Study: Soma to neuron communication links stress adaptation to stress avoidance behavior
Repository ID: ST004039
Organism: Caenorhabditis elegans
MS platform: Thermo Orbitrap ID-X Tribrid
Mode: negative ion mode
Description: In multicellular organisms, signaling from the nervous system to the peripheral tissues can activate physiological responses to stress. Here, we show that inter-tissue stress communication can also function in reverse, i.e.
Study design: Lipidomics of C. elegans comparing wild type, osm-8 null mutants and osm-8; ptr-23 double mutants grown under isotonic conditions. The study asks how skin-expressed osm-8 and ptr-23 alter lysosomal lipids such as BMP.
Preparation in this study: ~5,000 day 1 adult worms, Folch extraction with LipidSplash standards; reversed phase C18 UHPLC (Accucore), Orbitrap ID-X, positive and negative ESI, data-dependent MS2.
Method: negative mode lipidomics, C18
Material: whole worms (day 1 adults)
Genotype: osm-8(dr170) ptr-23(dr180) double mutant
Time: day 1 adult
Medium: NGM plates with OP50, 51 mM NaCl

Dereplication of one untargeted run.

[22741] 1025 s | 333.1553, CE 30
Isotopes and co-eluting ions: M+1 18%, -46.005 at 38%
59.014|100 [C2H3O2-]
87.009|43 [C3H3O3-]
333.150|28
57.035|27 [C3H5O-]
143.072|26 [C7H11O3-]
95.050|23 [C6H7O-]
216.080|23 [C13H12O3-•]
111.849|22
113.061|21 [C6H9O2-]
80.965|18
-> The ion is C15H25O8-. Estimated probability 0.98.

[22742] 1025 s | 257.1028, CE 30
257.104|100 [C12H17O6- precursor]
87.009|78 [C3H3O3-]
97.066|54 [C6H9O-]
57.035|38 [C3H5O-]
52.952|36
153.092|35 [C9H13O2-]
155.071|34 [C8H11O3-]
-> The ion is C12H17O6-. Estimated probability 0.99.

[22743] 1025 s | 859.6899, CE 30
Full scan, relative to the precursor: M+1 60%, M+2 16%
785.654|100 [C45H90N2O6P-]
168.043|19 [C4H11NO4P-]
786.658|16
-> [M+CH3COO]- of SM 41:1;O2, C46H93N2O6P. Estimated probability 0.97.

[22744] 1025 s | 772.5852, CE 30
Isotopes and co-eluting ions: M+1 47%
309.280|100 [C20H37O2-]
281.249|98 [C18H33O2-]
283.264|32 [C18H35O2-]
140.012|29 [C2H7NO4P-]
311.295|28 [C20H39O2-]
295.264|24 [C19H35O2-]
772.588|20 [C43H83NO8P- precursor]
297.279|9 [C19H37O2-]
310.283|8
282.252|7
196.038|5 [C5H11NO5P-]
-> Level 3: PE 38:1 | C43H84NO8P | [M-H]-.

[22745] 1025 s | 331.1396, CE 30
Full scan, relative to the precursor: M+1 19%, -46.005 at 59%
59.014|100 [C2H3O2-]
87.009|21 [C3H3O3-]
271.119|18 [C13H19O6-]
296.244|9
212.907|9
-> The ion is C15H23O8-. Estimated probability 0.99.

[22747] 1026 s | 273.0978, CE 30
213.076|100 [C10H13O5-]
59.014|78 [C2H3O2-]
273.099|55 [C12H17O7- precursor]
87.009|54 [C3H3O3-]
57.035|32 [C3H5O-]
97.067|21 [C6H9O-]
163.802|20
61.984|20
141.000|19
-> The ion is C12H17O7-. Estimated probability 0.99.

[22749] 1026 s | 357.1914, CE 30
59.014|100 [C2H3O2-]
87.009|47 [C3H3O3-]
143.070|33 [C7H11O3-]
99.045|30 [C5H7O2-]
180.074|25
148.834|24
-> The ion is C18H29O7-. Estimated probability 0.97.

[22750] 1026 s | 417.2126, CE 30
59.014|100 [C2H3O2-]
87.009|13 [C3H3O3-]
340.796|11
61.078|11
57.035|11 [C3H5O-]
357.190|11
129.979|10
185.916|10
-> The ion is C20H33O9-. Estimated probability 0.98.

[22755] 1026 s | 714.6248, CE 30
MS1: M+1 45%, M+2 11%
654.603|100 [C40H80NO5-]
369.339|15 [C26H43N-•]
655.607|11
412.381|9
424.380|5 [C26H50NO3-]
267.233|5 [C17H31O2-]
-> The ion is C42H84NO7-. Class: Sphingolipids. Estimated probability 1.00.

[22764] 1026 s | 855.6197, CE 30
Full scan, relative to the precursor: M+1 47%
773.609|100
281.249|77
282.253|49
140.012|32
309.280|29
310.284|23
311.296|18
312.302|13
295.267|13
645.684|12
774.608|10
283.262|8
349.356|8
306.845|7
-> No annotation.

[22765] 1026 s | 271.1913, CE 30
271.193|100 [C15H27O4- precursor]
59.014|60 [C2H3O2-]
227.129|59 [C12H19O4-]
87.009|53 [C3H3O3-]
97.066|41 [C6H9O-]
109.971|37
213.153|35
107.940|32
188.102|29
-> The ion is C15H27O4-. Estimated probability 0.98.

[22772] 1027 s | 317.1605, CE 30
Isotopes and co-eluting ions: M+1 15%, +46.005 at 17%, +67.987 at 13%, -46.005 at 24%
59.014|100 [C2H3O2-]
99.045|39 [C5H7O2-]
317.160|31 [C15H25O7- precursor]
113.061|25 [C6H9O2-]
57.035|24 [C3H5O-]
87.009|24 [C3H3O3-]
143.071|17 [C7H11O3-]
-> The ion is C15H25O7-. Estimated probability 0.92.
